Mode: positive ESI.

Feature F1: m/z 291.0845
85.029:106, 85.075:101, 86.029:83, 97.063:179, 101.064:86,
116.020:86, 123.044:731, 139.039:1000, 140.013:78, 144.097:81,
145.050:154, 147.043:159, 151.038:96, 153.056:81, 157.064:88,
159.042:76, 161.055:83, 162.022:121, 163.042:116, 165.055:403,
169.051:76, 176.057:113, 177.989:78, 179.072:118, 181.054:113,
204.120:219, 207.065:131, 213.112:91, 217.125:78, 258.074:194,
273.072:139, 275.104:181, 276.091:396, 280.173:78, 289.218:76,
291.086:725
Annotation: Composition C15H15O6+; not identified further. Class: Flavonoids. It comes off at 124 s.
Chance of each structure for C15H14O6 [M+H]+: epicatechin, Oc1cc(O)c2c(c1)OC(c1ccc(O)c(O)c1)C(O)C2: 0.25; 2-(2,3-dihydroxyphenyl)-3,4-dihydro-2H-chromene-3,5,7-triol, Oc1cc(O)c2c(c1)OC(c1cccc(O)c1O)C(O)C2: 0.05; something else: 0.70
Peak assignments: 85.029 C4H5O2+; 123.044 C7H7O2+; 139.039 C7H7O3+; 145.050 C6H9O4+; 147.043 C9H7O2+; 151.038 C8H7O3+; 153.056 C8H9O3+; 157.064 C11H9O+; 165.055 C9H9O3+; 169.051 C8H9O4+; 179.072 C10H11O3+; 207.065 C11H11O4+ (loss of C4H4O2); 291.086 C15H15O6+ (precursor)

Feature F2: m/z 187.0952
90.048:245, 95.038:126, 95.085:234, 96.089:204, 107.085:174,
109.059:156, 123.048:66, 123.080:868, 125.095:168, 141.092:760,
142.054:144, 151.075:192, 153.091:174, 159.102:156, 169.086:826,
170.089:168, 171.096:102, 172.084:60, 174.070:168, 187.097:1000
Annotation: Composition C9H15O4+; not identified further. It comes off at 147 s.
Peak assignments: 95.085 C7H11+ (loss of C2H4O4); 107.085 C8H11+ (loss of CH4O4); 123.080 C8H11O+ (loss of CH2O2 + H2O); 125.095 C8H13O+ (loss of CH2O3); 141.092 C8H13O2+ (loss of CH2O2); 151.075 C9H11O2+ (loss of 2 H2O); 159.102 C8H15O3+ (loss of CO); 169.086 C9H13O3+ (loss of H2O); 187.097 C9H15O4+ (precursor)

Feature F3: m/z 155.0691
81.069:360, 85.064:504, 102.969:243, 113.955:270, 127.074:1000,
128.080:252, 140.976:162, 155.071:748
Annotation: Composition C8H11O3+; not identified further. It comes off at 151 s.
Peak assignments: 81.069 C6H9+ (loss of C2H2O3); 85.064 C5H9O+ (loss of C3H2O2); 127.074 C7H11O2+ (loss of CO); 155.071 C8H11O3+ (precursor)

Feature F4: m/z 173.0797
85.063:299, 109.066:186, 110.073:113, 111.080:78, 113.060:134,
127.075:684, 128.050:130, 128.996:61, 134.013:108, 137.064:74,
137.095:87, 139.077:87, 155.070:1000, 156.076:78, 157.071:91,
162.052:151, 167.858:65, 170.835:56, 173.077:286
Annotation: Ion C8H13O4+, likely [M+H]+ of C8H12O4; structure open. It comes off at 151 s.
Peak assignments: 85.063 C5H9O+ (loss of C3H4O3); 109.066 C7H9O+ (loss of CH2O2 + H2O); 111.080 C7H11O+ (loss of CH2O3); 113.060 C6H9O2+ (loss of C2H4O2); 127.075 C7H11O2+ (loss of CH2O2); 155.070 C8H11O3+ (loss of H2O)

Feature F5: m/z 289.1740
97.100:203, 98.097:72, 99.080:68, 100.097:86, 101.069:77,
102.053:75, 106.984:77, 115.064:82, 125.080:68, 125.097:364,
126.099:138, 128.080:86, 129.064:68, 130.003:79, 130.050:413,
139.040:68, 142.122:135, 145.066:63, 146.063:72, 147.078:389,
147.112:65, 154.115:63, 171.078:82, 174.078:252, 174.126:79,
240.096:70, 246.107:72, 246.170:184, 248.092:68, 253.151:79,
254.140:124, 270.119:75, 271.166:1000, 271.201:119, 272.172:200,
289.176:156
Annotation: Ion C13H25N2O5+, likely [M+H]+ of C13H24N2O5; structure open. Class: Carboxylic acids and derivatives. It comes off at 154 s.
Chance of each structure for C13H24N2O5 [M+H]+: 5-amino-2-(3-hydroxyoctanoylamino)-5-oxopentanoic acid, CCCCCC(O)CC(=O)NC(CCC(N)=O)C(=O)O (in silico): 0.17; CCCCC(C)(O)CC(=O)NC(CCC(N)=O)C(=O)O: 0.06; something else: 0.77
Peak assignments: 97.100 C7H13+; 98.097 C6H12N+; 99.080 C6H11O+; 102.053 C4H8NO2+; 125.097 C8H13O+; 129.064 C5H9N2O2+; 130.050 C5H8NO3+; 139.040 C7H7O3+; 142.122 C8H16NO+; 145.066 C10H9O+; 147.078 C5H11N2O3+; 147.112 C6H15N2O2+; 171.078 C7H11N2O3+; 174.078 C7H12NO4+; 246.170 C12H24NO4+ (loss of HNCO); 254.140 C13H20NO4+ (loss of H2O + NH3); 271.166 C13H23N2O4+ (loss of H2O); 289.176 C13H25N2O5+ (precursor)

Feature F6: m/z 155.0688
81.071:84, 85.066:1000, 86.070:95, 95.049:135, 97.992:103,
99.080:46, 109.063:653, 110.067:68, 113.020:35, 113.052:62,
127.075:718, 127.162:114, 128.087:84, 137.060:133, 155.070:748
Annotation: Composition C8H11O3+; not identified further. It comes off at 156 s.
Peak assignments: 81.071 C6H9+ (loss of C2H2O3); 85.066 C5H9O+ (loss of C3H2O2); 95.049 C6H7O+ (loss of C2H4O2); 99.080 C6H11O+ (loss of C2O2); 109.063 C7H9O+ (loss of CH2O2); 127.075 C7H11O2+ (loss of CO); 137.060 C8H9O2+ (loss of H2O); 155.070 C8H11O3+ (precursor)

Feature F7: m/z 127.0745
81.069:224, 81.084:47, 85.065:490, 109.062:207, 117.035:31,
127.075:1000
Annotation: Ion C7H11O2+, likely [M+H]+ of C7H10O2; structure open. It comes off at 157 s.
Chance of each structure for C7H10O2 [M+H]+: CC1CC(C)C(=O)C1=O: 0.22; 5,5-dimethyl-3-methylenedihydrofuran-2-one, C=C1CC(C)(C)OC1=O: 0.09; 3E-Hepten-2,5-dione, CCC(=O)C=CC(C)=O: 0.06; 4-ethenyl-3-methyloxolan-2-one, C=CC1COC(=O)C1C: 0.03; something else: 0.60
Peak assignments: 81.069 C6H9+ (loss of CH2O2); 85.065 C5H9O+ (loss of C2H2O); 127.075 C7H11O2+ (precursor)

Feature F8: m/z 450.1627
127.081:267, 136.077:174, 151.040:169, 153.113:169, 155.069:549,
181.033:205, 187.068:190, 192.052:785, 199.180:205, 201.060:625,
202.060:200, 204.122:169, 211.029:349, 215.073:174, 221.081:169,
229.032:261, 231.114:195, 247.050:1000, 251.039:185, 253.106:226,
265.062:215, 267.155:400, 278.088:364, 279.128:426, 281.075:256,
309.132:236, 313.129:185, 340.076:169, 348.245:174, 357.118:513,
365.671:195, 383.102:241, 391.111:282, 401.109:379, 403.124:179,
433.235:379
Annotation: Unassigned. It comes off at 157 s.

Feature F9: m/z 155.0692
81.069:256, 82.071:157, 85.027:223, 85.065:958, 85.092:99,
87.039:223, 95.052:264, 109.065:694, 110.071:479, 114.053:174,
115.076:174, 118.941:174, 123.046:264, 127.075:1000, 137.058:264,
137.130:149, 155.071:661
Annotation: Composition C8H11O3+; not identified further. It comes off at 158 s.
Peak assignments: 81.069 C6H9+ (loss of C2H2O3); 85.027 C4H5O2+ (loss of C4H6O); 85.065 C5H9O+ (loss of C3H2O2); 109.065 C7H9O+ (loss of CH2O2); 123.046 C7H7O2+ (loss of CH4O); 127.075 C7H11O2+ (loss of CO); 137.058 C8H9O2+ (loss of H2O); 155.071 C8H11O3+ (precursor)

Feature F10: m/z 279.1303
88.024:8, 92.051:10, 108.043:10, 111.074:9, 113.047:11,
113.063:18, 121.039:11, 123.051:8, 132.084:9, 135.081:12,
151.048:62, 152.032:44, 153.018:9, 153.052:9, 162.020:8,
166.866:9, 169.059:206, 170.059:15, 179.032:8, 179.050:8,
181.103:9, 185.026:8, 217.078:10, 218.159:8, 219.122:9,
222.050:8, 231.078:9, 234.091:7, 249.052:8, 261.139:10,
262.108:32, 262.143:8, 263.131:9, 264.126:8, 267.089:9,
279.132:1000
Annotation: Ion C12H20N2NaO4+, likely [M+Na]+ of C12H20N2O4; structure open. Class: Carboxylic acids and derivatives. Another ion of the same compound would help confirm this. It comes off at 170 s.
Peak assignments: 92.051 C6H6N+; 135.081 C9H11O+; 152.032 C5H7NNaO3+; 153.018 C7H5O4+; 169.059 C5H10N2NaO3+; 262.108 C12H17NNaO4+ (loss of NH3); 279.132 C12H20N2NaO4+ (precursor)

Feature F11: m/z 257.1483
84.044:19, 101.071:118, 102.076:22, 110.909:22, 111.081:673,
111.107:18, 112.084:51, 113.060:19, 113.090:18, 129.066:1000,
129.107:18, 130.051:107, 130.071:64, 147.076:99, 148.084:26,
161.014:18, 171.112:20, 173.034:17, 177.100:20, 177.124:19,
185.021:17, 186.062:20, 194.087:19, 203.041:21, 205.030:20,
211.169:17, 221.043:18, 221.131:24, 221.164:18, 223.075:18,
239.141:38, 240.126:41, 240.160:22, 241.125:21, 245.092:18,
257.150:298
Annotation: Ion C12H21N2O4+, likely [M+H]+ of C12H20N2O4; structure open. Class: Carboxylic acids and derivatives. It comes off at 171 s.
Chance of each structure for C12H20N2O4 [M+H]+: N(2)-[(2E)-3-methylhex-2-enoyl]-glutamine, CCCC(C)=CC(=O)NC(CCC(N)=O)C(=O)O: 0.30; something else: 0.70
Peak assignments: 101.071 C4H9N2O+; 111.081 C7H11O+; 129.066 C5H9N2O2+; 130.051 C5H8NO3+; 147.076 C5H11N2O3+; 240.126 C12H18NO4+ (loss of NH3); 257.150 C12H21N2O4+ (precursor)

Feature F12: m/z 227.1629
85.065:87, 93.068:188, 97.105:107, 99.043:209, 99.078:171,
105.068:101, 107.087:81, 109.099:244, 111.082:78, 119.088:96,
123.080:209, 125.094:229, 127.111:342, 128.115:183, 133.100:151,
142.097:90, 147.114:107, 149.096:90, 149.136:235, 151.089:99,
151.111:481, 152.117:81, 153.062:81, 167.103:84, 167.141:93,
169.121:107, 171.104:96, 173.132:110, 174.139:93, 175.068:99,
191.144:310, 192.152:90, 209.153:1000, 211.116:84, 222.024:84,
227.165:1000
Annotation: Ion C13H23O3+, likely [M+H]+ of C13H22O3; structure open. It comes off at 180 s.
Peak assignments: 85.065 C5H9O+; 93.068 C7H9+; 99.043 C5H7O2+; 107.087 C8H11+; 111.082 C7H11O+; 123.080 C8H11O+; 127.111 C8H15O+; 133.100 C10H13+ (loss of C3H10O3); 149.096 C10H13O+ (loss of C3H10O2); 151.111 C10H15O+ (loss of C3H8O2); 167.141 C11H19O+ (loss of C2H4O2); 169.121 C10H17O2+ (loss of C3H6O); 171.104 C9H15O3+ (loss of C4H8); 173.132 C13H17+ (loss of 3 H2O); 191.144 C13H19O+ (loss of 2 H2O); 209.153 C13H21O2+ (loss of H2O); 227.165 C13H23O3+ (precursor)

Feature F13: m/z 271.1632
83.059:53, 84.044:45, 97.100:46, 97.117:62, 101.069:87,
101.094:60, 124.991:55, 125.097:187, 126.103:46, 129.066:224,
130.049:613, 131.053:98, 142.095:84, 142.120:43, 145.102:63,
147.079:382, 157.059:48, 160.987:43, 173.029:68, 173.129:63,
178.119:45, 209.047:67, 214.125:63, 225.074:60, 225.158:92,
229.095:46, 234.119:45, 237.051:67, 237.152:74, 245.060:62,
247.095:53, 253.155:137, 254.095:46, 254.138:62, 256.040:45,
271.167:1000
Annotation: Composition C13H23N2O4+; not identified further. Class: Carboxylic acids and derivatives. It comes off at 187 s.
Peak assignments: 83.059 C4H7N2+; 84.044 C4H6NO+; 97.100 C7H13+; 101.069 C4H9N2O+; 125.097 C8H13O+; 129.066 C5H9N2O2+; 130.049 C5H8NO3+; 145.102 C11H13+; 147.079 C10H11O+; 157.059 C6H9N2O3+; 173.129 C8H17N2O2+ (loss of C5H6O2); 225.158 C12H21N2O2+ (loss of CH2O2); 253.155 C13H21N2O3+ (loss of H2O); 254.138 C13H20NO4+ (loss of NH3); 271.167 C13H23N2O4+ (precursor)

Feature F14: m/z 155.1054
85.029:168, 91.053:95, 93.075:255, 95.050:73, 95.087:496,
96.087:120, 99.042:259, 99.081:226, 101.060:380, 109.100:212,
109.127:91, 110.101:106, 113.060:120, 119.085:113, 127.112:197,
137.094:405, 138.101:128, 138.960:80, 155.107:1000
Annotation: Composition C9H15O2+; not identified further. It comes off at 213 s.
Chance of each structure for C9H14O2 [M+H]+: 5-pentyl-3H-furan-2-one, CCCCCC1=CCC(=O)O1: 0.21; 4-methyl-4-prop-2-enyloxan-2-one, C=CCC1(C)CCOC(=O)C1: 0.05; 4-hex-5-enyloxetan-2-one, C=CCCCCC1CC(=O)O1: 0.04; something else: 0.70
Peak assignments: 85.029 C4H5O2+ (loss of C5H10); 91.053 C7H7+ (loss of C2H8O2); 95.050 C6H7O+ (loss of C3H8O); 95.087 C7H11+ (loss of C2H4O2); 99.042 C5H7O2+ (loss of C4H8); 99.081 C6H11O+ (loss of C3H4O); 101.060 C5H9O2+ (loss of C4H6); 109.100 C8H13+ (loss of CH2O2); 113.060 C6H9O2+ (loss of C3H6); 119.085 C9H11+ (loss of 2 H2O); 127.112 C8H15O+ (loss of CO); 155.107 C9H15O2+ (precursor)

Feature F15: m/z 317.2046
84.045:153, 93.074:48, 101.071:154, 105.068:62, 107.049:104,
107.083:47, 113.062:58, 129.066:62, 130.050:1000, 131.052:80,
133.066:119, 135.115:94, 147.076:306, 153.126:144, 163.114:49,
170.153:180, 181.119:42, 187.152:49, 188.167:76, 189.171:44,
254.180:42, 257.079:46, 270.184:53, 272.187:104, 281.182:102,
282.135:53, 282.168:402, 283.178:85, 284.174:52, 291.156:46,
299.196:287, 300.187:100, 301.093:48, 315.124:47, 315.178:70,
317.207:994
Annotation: Composition C15H29N2O5+; not identified further. Class: Carboxylic acids and derivatives. It comes off at 221 s.
Peak assignments: 84.045 C4H6NO+; 101.071 C4H9N2O+; 105.068 C3H9N2O2+; 107.049 C7H7O+; 107.083 C3H11N2O2+; 129.066 C5H9N2O2+; 130.050 C5H8NO3+; 133.066 C9H9O+; 135.115 C10H15+; 147.076 C5H11N2O3+; 153.126 C10H17O+; 163.114 C11H15O+; 170.153 C10H20NO+; 181.119 C6H17N2O4+; 188.167 C10H22NO2+; 272.187 C14H26NO4+ (loss of CH3NO); 282.168 C15H24NO4+ (loss of H2O + NH3); 299.196 C15H27N2O4+ (loss of H2O); 317.207 C15H29N2O5+ (precursor)

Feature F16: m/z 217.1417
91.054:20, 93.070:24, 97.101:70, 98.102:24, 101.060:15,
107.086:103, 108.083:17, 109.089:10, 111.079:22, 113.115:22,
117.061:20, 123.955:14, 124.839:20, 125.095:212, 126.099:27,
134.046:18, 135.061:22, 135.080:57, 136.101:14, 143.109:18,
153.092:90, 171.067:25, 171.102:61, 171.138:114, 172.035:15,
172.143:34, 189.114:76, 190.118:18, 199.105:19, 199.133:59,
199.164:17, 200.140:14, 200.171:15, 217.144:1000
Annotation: Composition C11H21O4+; not identified further. It comes off at 256 s.
Peak assignments: 91.054 C7H7+; 93.070 C7H9+; 97.101 C7H13+; 101.060 C5H9O2+; 107.086 C8H11+; 111.079 C7H11O+; 125.095 C8H13O+ (loss of C3H8O3); 135.080 C9H11O+ (loss of C2H10O3); 153.092 C9H13O2+ (loss of C2H8O2); 171.102 C9H15O3+ (loss of C2H6O); 171.138 C10H19O2+ (loss of CH2O2); 189.114 C9H17O4+ (loss of C2H4); 199.133 C11H19O3+ (loss of H2O); 217.144 C11H21O4+ (precursor)

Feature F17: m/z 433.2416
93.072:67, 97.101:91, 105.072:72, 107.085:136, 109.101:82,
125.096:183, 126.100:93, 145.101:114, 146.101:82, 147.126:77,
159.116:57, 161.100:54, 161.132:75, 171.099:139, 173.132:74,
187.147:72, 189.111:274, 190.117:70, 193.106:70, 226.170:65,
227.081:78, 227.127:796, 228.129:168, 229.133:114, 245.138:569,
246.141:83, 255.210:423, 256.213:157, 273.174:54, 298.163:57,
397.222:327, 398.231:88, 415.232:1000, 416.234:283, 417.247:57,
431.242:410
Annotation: Tentative composition C21H37O9+. It comes off at 259 s.
Peak assignments: 97.101 C7H13+; 105.072 C8H9+; 107.085 C8H11+; 109.101 C8H13+; 125.096 C8H13O+; 145.101 C11H13+; 159.116 C12H15+; 161.132 C12H17+; 173.132 C13H17+; 187.147 C14H19+; 189.111 C9H17O4+; 193.106 C8H17O5+; 227.127 C12H19O4+; 245.138 C12H21O5+; 255.210 C19H27+; 397.222 C21H33O7+ (loss of 2 H2O); 415.232 C21H35O8+ (loss of H2O)

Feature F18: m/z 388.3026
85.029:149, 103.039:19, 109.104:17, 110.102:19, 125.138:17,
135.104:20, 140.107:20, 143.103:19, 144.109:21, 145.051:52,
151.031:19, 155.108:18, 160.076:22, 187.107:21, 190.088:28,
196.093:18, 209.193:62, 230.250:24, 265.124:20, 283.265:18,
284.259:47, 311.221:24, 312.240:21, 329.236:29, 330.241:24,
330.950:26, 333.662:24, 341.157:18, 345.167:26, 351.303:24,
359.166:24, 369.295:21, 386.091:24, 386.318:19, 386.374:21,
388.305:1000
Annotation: No confident match or formula. It comes off at 296 s.

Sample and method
Organism or sample type: Homo sapiens
Instrument: maXis
Sample metadata: time: Week 4; method: reverse phase C18, positive ESI, Maxis Impact II; clinical group: healthy; material: skin swab, armpit
Dataset: Lululemon clothes study
MassIVE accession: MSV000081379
